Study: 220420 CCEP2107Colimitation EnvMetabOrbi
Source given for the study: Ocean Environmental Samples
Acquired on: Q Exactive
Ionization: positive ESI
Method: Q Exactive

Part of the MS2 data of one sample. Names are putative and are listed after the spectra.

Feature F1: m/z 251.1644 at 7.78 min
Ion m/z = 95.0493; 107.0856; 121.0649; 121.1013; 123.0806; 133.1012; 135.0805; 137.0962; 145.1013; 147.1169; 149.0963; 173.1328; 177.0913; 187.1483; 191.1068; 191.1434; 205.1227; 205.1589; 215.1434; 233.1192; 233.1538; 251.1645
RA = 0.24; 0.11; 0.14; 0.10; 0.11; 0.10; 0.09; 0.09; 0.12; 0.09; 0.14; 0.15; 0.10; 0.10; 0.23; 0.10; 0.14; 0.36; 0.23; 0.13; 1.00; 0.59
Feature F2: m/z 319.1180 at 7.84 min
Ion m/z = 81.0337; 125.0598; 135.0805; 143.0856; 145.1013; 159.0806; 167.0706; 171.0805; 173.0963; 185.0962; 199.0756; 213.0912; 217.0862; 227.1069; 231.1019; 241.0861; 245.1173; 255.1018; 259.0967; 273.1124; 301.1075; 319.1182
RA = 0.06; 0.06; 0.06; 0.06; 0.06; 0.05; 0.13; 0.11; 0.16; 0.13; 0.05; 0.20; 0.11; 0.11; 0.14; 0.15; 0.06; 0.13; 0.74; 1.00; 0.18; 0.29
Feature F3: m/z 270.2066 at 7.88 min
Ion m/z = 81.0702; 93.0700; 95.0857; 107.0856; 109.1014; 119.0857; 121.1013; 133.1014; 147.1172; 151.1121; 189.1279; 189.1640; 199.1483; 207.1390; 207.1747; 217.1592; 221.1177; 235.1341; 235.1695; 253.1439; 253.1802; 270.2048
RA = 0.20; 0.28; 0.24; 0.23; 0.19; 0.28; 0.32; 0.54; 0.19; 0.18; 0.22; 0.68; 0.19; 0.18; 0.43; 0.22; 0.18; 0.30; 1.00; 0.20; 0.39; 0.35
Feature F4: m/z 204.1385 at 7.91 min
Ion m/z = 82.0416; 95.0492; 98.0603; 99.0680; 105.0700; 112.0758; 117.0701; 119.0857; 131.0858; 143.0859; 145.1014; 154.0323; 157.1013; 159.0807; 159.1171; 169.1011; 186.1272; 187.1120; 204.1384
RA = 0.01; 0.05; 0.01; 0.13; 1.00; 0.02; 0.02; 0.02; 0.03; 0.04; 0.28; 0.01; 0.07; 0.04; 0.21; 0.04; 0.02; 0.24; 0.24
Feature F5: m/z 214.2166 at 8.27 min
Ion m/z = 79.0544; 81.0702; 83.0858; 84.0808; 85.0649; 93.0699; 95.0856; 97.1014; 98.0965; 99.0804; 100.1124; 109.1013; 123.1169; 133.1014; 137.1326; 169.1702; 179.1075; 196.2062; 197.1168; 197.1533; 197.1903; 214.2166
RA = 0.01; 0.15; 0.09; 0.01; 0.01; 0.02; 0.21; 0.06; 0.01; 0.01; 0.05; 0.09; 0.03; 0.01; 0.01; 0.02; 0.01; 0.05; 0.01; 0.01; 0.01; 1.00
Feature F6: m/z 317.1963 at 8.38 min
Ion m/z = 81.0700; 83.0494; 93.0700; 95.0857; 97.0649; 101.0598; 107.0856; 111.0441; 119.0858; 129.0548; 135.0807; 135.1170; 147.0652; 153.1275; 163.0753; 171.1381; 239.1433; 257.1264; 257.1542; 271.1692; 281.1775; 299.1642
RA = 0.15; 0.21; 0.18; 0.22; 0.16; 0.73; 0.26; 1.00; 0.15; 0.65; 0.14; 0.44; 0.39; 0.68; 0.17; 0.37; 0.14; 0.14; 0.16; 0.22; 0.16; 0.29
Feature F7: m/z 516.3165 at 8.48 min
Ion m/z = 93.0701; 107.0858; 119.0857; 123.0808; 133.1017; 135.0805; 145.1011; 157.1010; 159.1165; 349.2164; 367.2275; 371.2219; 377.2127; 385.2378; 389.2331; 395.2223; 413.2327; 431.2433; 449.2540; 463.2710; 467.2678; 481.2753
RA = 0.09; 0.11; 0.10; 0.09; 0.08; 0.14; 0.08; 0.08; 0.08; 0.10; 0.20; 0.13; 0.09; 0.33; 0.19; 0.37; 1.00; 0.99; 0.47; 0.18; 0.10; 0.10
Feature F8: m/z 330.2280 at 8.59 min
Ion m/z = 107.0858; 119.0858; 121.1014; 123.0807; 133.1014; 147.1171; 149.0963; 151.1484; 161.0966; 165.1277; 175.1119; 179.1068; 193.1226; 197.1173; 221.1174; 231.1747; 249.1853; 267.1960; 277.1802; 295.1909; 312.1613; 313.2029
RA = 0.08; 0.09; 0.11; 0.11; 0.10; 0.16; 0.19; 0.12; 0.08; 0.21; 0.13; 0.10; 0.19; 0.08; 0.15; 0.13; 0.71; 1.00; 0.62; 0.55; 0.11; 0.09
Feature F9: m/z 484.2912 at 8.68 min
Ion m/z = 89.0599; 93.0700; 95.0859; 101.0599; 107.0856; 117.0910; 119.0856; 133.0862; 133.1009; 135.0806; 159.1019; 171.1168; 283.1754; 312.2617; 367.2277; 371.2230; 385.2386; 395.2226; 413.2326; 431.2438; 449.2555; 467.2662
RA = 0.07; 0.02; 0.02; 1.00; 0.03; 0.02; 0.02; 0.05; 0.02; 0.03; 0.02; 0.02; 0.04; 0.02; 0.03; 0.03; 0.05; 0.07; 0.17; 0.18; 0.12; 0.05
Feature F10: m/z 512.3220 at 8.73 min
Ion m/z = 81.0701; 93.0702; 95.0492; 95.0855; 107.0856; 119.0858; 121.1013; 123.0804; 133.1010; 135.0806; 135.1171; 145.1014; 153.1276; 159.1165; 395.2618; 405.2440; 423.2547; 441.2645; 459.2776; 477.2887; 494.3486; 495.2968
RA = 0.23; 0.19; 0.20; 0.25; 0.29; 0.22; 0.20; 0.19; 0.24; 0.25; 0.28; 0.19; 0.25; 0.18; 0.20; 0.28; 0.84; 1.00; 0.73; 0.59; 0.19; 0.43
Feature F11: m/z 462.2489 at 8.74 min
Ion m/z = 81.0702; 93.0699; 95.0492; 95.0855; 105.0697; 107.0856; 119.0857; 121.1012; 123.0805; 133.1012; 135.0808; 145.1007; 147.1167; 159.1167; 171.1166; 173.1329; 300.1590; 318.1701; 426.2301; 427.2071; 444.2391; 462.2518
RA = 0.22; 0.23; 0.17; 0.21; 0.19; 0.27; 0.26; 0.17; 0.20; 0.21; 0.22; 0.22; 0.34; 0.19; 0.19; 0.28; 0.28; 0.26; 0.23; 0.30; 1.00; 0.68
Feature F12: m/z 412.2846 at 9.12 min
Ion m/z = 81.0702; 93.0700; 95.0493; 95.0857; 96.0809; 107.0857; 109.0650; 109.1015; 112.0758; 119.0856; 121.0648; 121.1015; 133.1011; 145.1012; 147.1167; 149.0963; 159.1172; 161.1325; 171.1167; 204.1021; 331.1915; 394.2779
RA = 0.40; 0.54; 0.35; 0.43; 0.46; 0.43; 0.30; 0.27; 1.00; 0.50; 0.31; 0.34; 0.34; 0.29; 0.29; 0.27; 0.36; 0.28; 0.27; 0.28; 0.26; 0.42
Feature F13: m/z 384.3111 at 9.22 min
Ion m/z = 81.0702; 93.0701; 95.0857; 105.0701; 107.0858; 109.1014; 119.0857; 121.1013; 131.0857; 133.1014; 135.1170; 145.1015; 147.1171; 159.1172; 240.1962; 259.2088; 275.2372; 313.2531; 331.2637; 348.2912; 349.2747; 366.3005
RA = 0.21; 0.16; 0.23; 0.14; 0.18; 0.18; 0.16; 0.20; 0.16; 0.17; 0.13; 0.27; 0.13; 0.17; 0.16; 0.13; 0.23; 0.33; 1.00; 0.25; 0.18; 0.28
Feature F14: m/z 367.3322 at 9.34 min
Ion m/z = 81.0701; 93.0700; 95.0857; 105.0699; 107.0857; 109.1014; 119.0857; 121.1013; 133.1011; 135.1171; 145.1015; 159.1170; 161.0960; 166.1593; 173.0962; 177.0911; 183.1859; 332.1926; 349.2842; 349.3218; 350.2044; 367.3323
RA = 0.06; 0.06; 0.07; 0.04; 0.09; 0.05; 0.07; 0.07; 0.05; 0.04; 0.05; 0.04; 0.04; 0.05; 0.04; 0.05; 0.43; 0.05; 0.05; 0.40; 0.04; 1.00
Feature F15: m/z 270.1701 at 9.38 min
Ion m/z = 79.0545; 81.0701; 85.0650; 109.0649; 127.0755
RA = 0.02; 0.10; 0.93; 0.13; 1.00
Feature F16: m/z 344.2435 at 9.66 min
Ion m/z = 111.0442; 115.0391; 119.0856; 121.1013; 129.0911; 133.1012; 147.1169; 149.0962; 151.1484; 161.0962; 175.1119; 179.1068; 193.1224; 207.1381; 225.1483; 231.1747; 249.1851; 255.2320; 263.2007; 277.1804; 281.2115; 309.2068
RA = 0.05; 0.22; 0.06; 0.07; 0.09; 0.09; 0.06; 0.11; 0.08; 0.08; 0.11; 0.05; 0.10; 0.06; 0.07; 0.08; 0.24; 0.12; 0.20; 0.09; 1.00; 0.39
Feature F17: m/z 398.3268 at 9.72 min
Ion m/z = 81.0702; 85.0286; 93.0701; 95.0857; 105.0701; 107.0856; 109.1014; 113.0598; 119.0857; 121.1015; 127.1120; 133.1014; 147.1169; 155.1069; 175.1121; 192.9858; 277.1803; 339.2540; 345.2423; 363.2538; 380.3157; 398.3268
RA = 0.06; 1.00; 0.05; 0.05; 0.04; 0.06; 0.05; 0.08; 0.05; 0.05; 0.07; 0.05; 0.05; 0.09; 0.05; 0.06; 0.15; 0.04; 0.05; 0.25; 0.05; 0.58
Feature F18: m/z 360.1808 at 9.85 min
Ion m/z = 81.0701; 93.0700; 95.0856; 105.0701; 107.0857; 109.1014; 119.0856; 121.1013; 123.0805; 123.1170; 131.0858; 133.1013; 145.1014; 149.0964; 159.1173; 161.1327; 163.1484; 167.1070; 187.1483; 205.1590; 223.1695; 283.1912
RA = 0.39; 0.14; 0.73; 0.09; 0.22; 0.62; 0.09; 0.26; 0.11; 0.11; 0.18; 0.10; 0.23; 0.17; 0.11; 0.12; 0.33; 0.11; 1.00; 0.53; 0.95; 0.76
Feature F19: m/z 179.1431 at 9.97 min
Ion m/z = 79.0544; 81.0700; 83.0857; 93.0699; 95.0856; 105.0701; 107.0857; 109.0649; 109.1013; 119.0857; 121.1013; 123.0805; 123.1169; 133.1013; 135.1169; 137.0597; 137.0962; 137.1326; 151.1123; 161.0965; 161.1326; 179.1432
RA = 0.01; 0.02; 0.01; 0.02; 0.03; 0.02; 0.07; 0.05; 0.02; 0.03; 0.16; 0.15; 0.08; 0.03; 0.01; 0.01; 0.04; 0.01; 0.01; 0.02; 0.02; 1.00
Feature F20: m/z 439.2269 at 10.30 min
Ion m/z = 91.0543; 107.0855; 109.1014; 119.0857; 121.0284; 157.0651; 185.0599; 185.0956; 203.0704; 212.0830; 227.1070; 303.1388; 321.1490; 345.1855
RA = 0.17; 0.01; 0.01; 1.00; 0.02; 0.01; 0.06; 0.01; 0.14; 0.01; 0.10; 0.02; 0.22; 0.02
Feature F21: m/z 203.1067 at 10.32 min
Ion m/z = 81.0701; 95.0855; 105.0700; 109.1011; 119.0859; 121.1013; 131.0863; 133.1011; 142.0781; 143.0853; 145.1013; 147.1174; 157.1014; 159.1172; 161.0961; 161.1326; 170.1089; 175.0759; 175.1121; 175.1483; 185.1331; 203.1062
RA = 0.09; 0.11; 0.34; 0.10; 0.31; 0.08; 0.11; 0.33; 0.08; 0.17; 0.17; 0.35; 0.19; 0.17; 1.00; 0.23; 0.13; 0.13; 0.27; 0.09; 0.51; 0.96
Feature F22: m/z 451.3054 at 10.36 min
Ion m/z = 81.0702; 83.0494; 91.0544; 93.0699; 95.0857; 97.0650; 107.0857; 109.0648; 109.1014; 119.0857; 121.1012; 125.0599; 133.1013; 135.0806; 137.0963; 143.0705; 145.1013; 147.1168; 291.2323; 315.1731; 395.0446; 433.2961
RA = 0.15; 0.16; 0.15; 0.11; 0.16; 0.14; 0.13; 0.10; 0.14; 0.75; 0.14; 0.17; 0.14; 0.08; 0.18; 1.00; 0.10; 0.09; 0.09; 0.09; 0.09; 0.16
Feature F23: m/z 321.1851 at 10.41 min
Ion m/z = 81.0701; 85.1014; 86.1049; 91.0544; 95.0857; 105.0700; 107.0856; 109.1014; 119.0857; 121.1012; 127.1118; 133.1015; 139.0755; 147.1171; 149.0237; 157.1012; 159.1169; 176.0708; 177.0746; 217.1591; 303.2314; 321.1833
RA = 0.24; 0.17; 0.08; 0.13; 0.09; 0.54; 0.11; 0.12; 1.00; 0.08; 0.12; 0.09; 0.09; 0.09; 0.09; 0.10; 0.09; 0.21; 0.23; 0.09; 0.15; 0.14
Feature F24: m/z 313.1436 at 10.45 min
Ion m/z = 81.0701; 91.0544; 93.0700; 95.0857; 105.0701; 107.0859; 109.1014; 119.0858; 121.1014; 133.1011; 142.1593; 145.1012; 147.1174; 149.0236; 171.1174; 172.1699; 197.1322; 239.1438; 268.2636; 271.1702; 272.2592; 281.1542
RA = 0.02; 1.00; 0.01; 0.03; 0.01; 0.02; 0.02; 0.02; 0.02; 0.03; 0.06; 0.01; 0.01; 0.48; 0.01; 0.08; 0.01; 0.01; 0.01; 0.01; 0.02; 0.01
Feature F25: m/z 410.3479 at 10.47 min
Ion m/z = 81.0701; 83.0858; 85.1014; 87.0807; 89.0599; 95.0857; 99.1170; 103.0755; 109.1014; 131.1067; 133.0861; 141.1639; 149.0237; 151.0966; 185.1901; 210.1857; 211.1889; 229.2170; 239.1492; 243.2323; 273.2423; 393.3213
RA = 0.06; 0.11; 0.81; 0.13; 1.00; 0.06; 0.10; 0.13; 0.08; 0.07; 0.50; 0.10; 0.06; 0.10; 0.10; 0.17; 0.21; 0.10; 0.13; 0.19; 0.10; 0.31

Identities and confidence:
F1 (251.1644): Level 3: related to the [M+H-H2O]+ ion of artemisinin, CC1CCC2C(C)C(=O)OC3OC4(C)CCC1C32OO4, with +H2 -O (-13.9793 Da). That gives C15H23O3+. Probably a carbonyl reduced to CH2; the site is not known. The scaffold is a hypothesis.
Peaks: 251.1645 C15H23O3+ precursor | 233.1538 C15H21O2+ | 215.1434 C15H19O+ | 205.1589 C14H21O+ | 205.1227 C13H17O2+ | 191.1434 C13H19O+ | 191.1068 C12H15O2+ | 187.1483 C14H19+ | 177.0913 C11H13O2+ | 173.1328 C13H17+ | 149.0963 C10H13O+ | 147.1169 C11H15+ | 145.1013 C11H13+ | 137.0962 C9H13O+ | 135.0805 C9H11O+ | 133.1012 C10H13+ | 123.0806 C8H11O+ | 121.1013 C9H13+ | 121.0649 C8H9O+ | 107.0856 C8H11+ | 95.0493 C6H7O+
F2 (319.1180): C17H19O6+; most likely C17H18O6 as [M+H]+. No structure assigned.
Peaks: 319.1182 C17H19O6+ precursor | 301.1075 C17H17O5+ | 273.1124 C16H17O4+ | 259.0967 C15H15O4+ | 255.1018 C16H15O3+ | 245.1173 C15H17O3+ | 241.0861 C15H13O3+ | 231.1019 C14H15O3+ | 227.1069 C15H15O2+ | 217.0862 C13H13O3+ | 213.0912 C14H13O2+ | 199.0756 C13H11O2+ | 185.0962 C13H13O+ | 173.0963 C12H13O+ | 171.0805 C12H11O+ | 167.0706 C9H11O3+ | 159.0806 C11H11O+ | 145.1013 C11H13+ | 143.0856 C11H11+ | 135.0805 C9H11O+ | 125.0598 C7H9O2+ | 81.0337 C5H5O+
F3 (270.2066): C15H28NO3+; most likely C15H24O3 as [M+NH4]+. No structure assigned.
Peaks: 270.2048 C15H28NO3+ precursor | 253.1802 C15H25O3+ | 235.1695 C15H23O2+ | 217.1592 C15H21O+ | 207.1747 C14H23O+ | 207.1390 C13H19O2+ | 199.1483 C15H19+ | 189.1640 C14H21+ | 189.1279 C13H17O+ | 151.1121 C10H15O+ | 147.1172 C11H15+ | 133.1014 C10H13+ | 121.1013 C9H13+ | 119.0857 C9H11+ | 109.1014 C8H13+ | 107.0856 C8H11+ | 95.0857 C7H11+ | 93.0700 C7H9+ | 81.0702 C6H9+
F4 (204.1385): Ion formula C13H18NO+; adduct and structure open.
Peaks: 204.1384 C13H18NO+ precursor | 187.1120 C13H15O+ | 169.1011 C13H13+ | 159.1171 C12H15+ | 157.1013 C12H13+ | 145.1014 C11H13+ | 143.0859 C11H11+ | 105.0700 C8H9+ | 95.0492 C6H7O+
F5 (214.2166): C13H28NO+; most likely C13H27NO as [M+H]+. No structure assigned.
Chance of each structure for C13H27NO [M+H]+: 2-aminotridec-4-en-1-ol, CCCCCCCCC=CCC(N)CO 0.23 | 13-aminotridecan-2-one, CC(=O)CCCCCCCCCCCN 0.13 | 11-(oxiran-2-yl)undecan-1-amine, NCCCCCCCCCCCC1CO1 0.08 | something else 0.56
Peaks: 214.2166 C13H28NO+ precursor | 197.1903 C13H25O+ | 196.2062 C13H26N+ | 137.1326 C10H17+ | 109.1013 C8H13+ | 100.1124 C6H14N+ | 99.0804 C6H11O+ | 98.0965 C6H12N+ | 97.1014 C7H13+ | 95.0856 C7H11+ | 93.0699 C7H9+ | 85.0649 C5H9O+ | 84.0808 C5H10N+ | 83.0858 C6H11+ | 81.0702 C6H9+ | 79.0544 C6H7+
F6 (317.1963): C16H29O6+; most likely C16H28O6 as [M+H]+. No structure assigned.
Peaks: 171.1381 C10H19O2+ | 163.0753 C10H11O2+ | 153.1275 C10H17O+ | 147.0652 C6H11O4+ | 135.1170 C10H15+ | 135.0807 C9H11O+ | 129.0548 C6H9O3+ | 119.0858 C9H11+ | 111.0441 C6H7O2+ | 107.0856 C8H11+ | 101.0598 C5H9O2+ | 97.0649 C6H9O+ | 95.0857 C7H11+ | 93.0700 C7H9+ | 83.0494 C5H7O+ | 81.0700 C6H9+
F7 (516.3165): C26H46NO9+; most likely C26H42O9 as [M+NH4]+. No structure assigned.
Peaks: 449.2540 C25H37O7+ | 431.2433 C25H35O6+ | 413.2327 C25H33O5+ | 389.2331 C23H33O5+ | 385.2378 C24H33O4+ | 371.2219 C23H31O4+ | 367.2275 C24H31O3+ | 159.1165 C12H15+ | 157.1010 C12H13+ | 145.1011 C11H13+ | 135.0805 C9H11O+ | 133.1017 C10H13+ | 123.0808 C8H11O+ | 119.0857 C9H11+ | 107.0858 C8H11+ | 93.0701 C7H9+
F8 (330.2280): C17H32NO5+; most likely C17H28O5 as [M+NH4]+. No structure assigned.
Peaks: 295.1909 C17H27O4+ | 277.1802 C17H25O3+ | 267.1960 C16H27O3+ | 249.1853 C16H25O2+ | 231.1747 C16H23O+ | 197.1173 C11H17O3+ | 179.1068 C11H15O2+ | 175.1119 C12H15O+ | 165.1277 C11H17O+ | 161.0966 C11H13O+ | 151.1484 C11H19+ | 149.0963 C10H13O+ | 147.1171 C11H15+ | 133.1014 C10H13+ | 123.0807 C8H11O+ | 121.1014 C9H13+ | 119.0858 C9H11+ | 107.0858 C8H11+
F9 (484.2912): C25H42NO8+; most likely C25H38O8 as [M+NH4]+. No structure assigned.
Peaks: 431.2438 C25H35O6+ | 413.2326 C25H33O5+ | 395.2226 C25H31O4+ | 385.2386 C24H33O4+ | 283.1754 C12H27O7+ | 133.0862 C6H13O3+ | 101.0599 C5H9O2+ | 89.0599 C4H9O2+
F10 (512.3220): C27H46NO8+; most likely C27H42O8 as [M+NH4]+. No structure assigned.
Peaks: 495.2968 C27H43O8+ | 441.2645 C27H37O5+ | 423.2547 C27H35O4+ | 159.1165 C12H15+ | 153.1276 C10H17O+ | 145.1014 C11H13+ | 135.1171 C10H15+ | 135.0806 C9H11O+ | 133.1010 C10H13+ | 123.0804 C8H11O+ | 121.1013 C9H13+ | 119.0858 C9H11+ | 107.0856 C8H11+ | 95.0855 C7H11+ | 95.0492 C6H7O+ | 93.0702 C7H9+ | 81.0701 C6H9+
F11 (462.2489): Ion formula C25H36NO7+; adduct and structure open.
Peaks: 462.2518 C25H36NO7+ precursor | 444.2391 C25H34NO6+ | 318.1701 C18H24NO4+ | 300.1590 C18H22NO3+ | 173.1329 C13H17+ | 171.1166 C13H15+ | 159.1167 C12H15+ | 147.1167 C11H15+ | 145.1007 C11H13+ | 135.0808 C9H11O+ | 133.1012 C10H13+ | 123.0805 C8H11O+ | 121.1012 C9H13+ | 119.0857 C9H11+ | 107.0856 C8H11+ | 105.0697 C8H9+ | 95.0855 C7H11+ | 95.0492 C6H7O+ | 93.0699 C7H9+ | 81.0702 C6H9+
F12 (412.2846): Ion formula C26H38NO3+; adduct and structure open.
Peaks: 204.1021 C12H14NO2+ | 171.1167 C13H15+ | 161.1325 C12H17+ | 159.1172 C12H15+ | 149.0963 C10H13O+ | 147.1167 C11H15+ | 145.1012 C11H13+ | 133.1011 C10H13+ | 121.1015 C9H13+ | 121.0648 C8H9O+ | 119.0856 C9H11+ | 112.0758 C6H10NO+ | 109.1015 C8H13+ | 109.0650 C7H9O+ | 107.0857 C8H11+ | 96.0809 C6H10N+ | 95.0857 C7H11+ | 95.0493 C6H7O+ | 93.0700 C7H9+ | 81.0702 C6H9+
F13 (384.3111): Ion formula C22H42NO4+; adduct and structure open.
Peaks: 366.3005 C22H40NO3+ | 349.2747 C22H37O3+ | 348.2912 C22H38NO2+ | 331.2637 C22H35O2+ | 313.2531 C22H33O+ | 275.2372 C19H31O+ | 240.1962 C14H26NO2+ | 159.1172 C12H15+ | 147.1171 C11H15+ | 145.1015 C11H13+ | 135.1170 C10H15+ | 133.1014 C10H13+ | 131.0857 C10H11+ | 121.1013 C9H13+ | 119.0857 C9H11+ | 109.1014 C8H13+ | 107.0858 C8H11+ | 105.0701 C8H9+ | 95.0857 C7H11+ | 93.0701 C7H9+ | 81.0702 C6H9+
F14 (367.3322): C22H43N2O2+; most likely C22H42N2O2 as [M+H]+. No structure assigned.
Chance of each structure for C22H42N2O2 [M+H]+: 1,13-diazacyclotetracosane-2,14-dione, O=C1CCCCCCCCCCNC(=O)CCCCCCCCCCN1 0.27 | something else 0.73
Peaks: 367.3323 C22H43N2O2+ precursor | 349.3218 C22H41N2O+ | 183.1859 C11H23N2+ | 177.0911 C11H13O2+ | 173.0962 C12H13O+ | 166.1593 C11H20N+ | 161.0960 C11H13O+ | 159.1170 C12H15+ | 145.1015 C11H13+ | 135.1171 C10H15+ | 133.1011 C10H13+ | 121.1013 C9H13+ | 119.0857 C9H11+ | 109.1014 C8H13+ | 107.0857 C8H11+ | 105.0699 C8H9+ | 95.0857 C7H11+ | 93.0700 C7H9+ | 81.0701 C6H9+
F15 (270.1701): Precursor ion composition C14H24NO4+; no structure assigned.
Peaks: 127.0755 C7H11O2+ | 109.0649 C7H9O+ | 85.0650 C5H9O+ | 81.0701 C6H9+
F16 (344.2435): C18H34NO5+; most likely C18H30O5 as [M+NH4]+. No structure assigned.
Peaks: 309.2068 C18H29O4+ | 281.2115 C17H29O3+ | 277.1804 C17H25O3+ | 263.2007 C17H27O2+ | 255.2320 C16H31O2+ | 249.1851 C16H25O2+ | 231.1747 C16H23O+ | 225.1483 C13H21O3+ | 179.1068 C11H15O2+ | 175.1119 C12H15O+ | 161.0962 C11H13O+ | 151.1484 C11H19+ | 149.0962 C10H13O+ | 147.1169 C11H15+ | 133.1012 C10H13+ | 129.0911 C7H13O2+ | 121.1013 C9H13+ | 119.0856 C9H11+ | 115.0391 C5H7O3+ | 111.0442 C6H7O2+
F17 (398.3268): acylcarnitine; CAR 16:1; C23H43NO4; [M+H]+.
Peaks: 398.3268 C23H44NO4+ precursor | 380.3157 C23H42NO3+ | 339.2540 C20H35O4+ | 175.1121 C12H15O+ | 155.1069 C9H15O2+ | 147.1169 C11H15+ | 133.1014 C10H13+ | 127.1120 C8H15O+ | 121.1015 C9H13+ | 119.0857 C9H11+ | 113.0598 C6H9O2+ | 109.1014 C8H13+ | 107.0856 C8H11+ | 105.0701 C8H9+ | 95.0857 C7H11+ | 93.0701 C7H9+ | 85.0286 C4H5O2+ | 81.0702 C6H9+
F18 (360.1808): Ion formula C20H26NO5+; adduct and structure open.
Peaks: 223.1695 C14H23O2+ | 205.1590 C14H21O+ | 187.1483 C14H19+ | 167.1070 C10H15O2+ | 163.1484 C12H19+ | 161.1327 C12H17+ | 159.1173 C12H15+ | 149.0964 C10H13O+ | 145.1014 C11H13+ | 133.1013 C10H13+ | 131.0858 C10H11+ | 123.1170 C9H15+ | 123.0805 C8H11O+ | 121.1013 C9H13+ | 119.0856 C9H11+ | 109.1014 C8H13+ | 107.0857 C8H11+ | 105.0701 C8H9+ | 95.0856 C7H11+ | 93.0700 C7H9+ | 81.0701 C6H9+
F19 (179.1431): Ion formula C12H19O+; adduct and structure open. Possibly formed in the source.
Peaks: 179.1432 C12H19O+ precursor | 161.1326 C12H17+ | 151.1123 C10H15O+ | 137.1326 C10H17+ | 137.0962 C9H13O+ | 135.1169 C10H15+ | 133.1013 C10H13+ | 123.1169 C9H15+ | 123.0805 C8H11O+ | 121.1013 C9H13+ | 119.0857 C9H11+ | 109.1013 C8H13+ | 109.0649 C7H9O+ | 107.0857 C8H11+ | 105.0701 C8H9+ | 95.0856 C7H11+ | 93.0699 C7H9+ | 83.0857 C6H11+ | 81.0700 C6H9+ | 79.0544 C6H7+
F20 (439.2269): C30H31O3+ fits the precursor and fragments; [M+H]+ of C30H30O3. Structure not assigned.
Peaks: 321.1490 C21H21O3+ | 227.1070 C15H15O2+ | 203.0704 C12H11O3+ | 185.0599 C12H9O2+ | 119.0857 C9H11+ | 91.0543 C7H7+
F21 (203.1067): Ion formula C13H15O2+; adduct and structure open.
Peaks: 203.1062 C13H15O2+ precursor | 175.1121 C12H15O+ | 175.0759 C11H11O2+ | 161.0961 C11H13O+ | 159.1172 C12H15+ | 157.1014 C12H13+ | 147.1174 C11H15+ | 145.1013 C11H13+ | 143.0853 C11H11+ | 133.1011 C10H13+ | 131.0863 C10H11+ | 121.1013 C9H13+ | 119.0859 C9H11+ | 105.0700 C8H9+ | 95.0855 C7H11+ | 81.0701 C6H9+
F22 (451.3054): Ion formula C26H43O6+; adduct and structure open.
Peaks: 433.2961 C26H41O5+ | 291.2323 C19H31O2+ | 147.1168 C11H15+ | 145.1013 C11H13+ | 143.0705 C7H11O3+ | 137.0963 C9H13O+ | 135.0806 C9H11O+ | 133.1013 C10H13+ | 125.0599 C7H9O2+ | 121.1012 C9H13+ | 119.0857 C9H11+ | 109.1014 C8H13+ | 109.0648 C7H9O+ | 107.0857 C8H11+ | 97.0650 C6H9O+ | 95.0857 C7H11+ | 93.0699 C7H9+ | 91.0544 C7H7+ | 83.0494 C5H7O+ | 81.0702 C6H9+
F23 (321.1851): Ion formula C22H25O2+; adduct and structure open. Possibly formed in the source.
Peaks: 321.1833 C22H25O2+ precursor | 217.1591 C15H21O+ | 159.1169 C12H15+ | 157.1012 C12H13+ | 147.1171 C11H15+ | 139.0755 C8H11O2+ | 133.1015 C10H13+ | 127.1118 C8H15O+ | 121.1012 C9H13+ | 119.0857 C9H11+ | 109.1014 C8H13+ | 107.0856 C8H11+ | 105.0700 C8H9+ | 95.0857 C7H11+ | 91.0544 C7H7+ | 85.1014 C6H13+ | 81.0701 C6H9+
F24 (313.1436): [M+H]+ of C19H20O4: Benzyl butyl phthalate, CCCCOC(=O)c1ccccc1C(=O)OCc1ccccc1, or an isomer much like it.
Chance of each structure for C19H20O4 [M+H]+: Benzyl butyl phthalate, CCCCOC(=O)c1ccccc1C(=O)OCc1ccccc1 0.92 | something else 0.08
Peaks: 149.0236 C8H5O3+ | 91.0544 C7H7+
F25 (410.3479): C21H48NO6+; most likely C21H44O6 as [M+NH4]+. No structure assigned.
Peaks: 393.3213 C21H45O6+ | 239.1492 C10H23O6+ | 210.1857 C13H24NO+ | 185.1901 C12H25O+ | 151.0966 C6H15O4+ | 141.1639 C10H21+ | 131.1067 C7H15O2+ | 109.1014 C8H13+ | 103.0755 C5H11O2+ | 99.1170 C7H15+ | 95.0857 C7H11+ | 87.0807 C5H11O+ | 85.1014 C6H13+ | 83.0858 C6H11+ | 81.0701 C6H9+
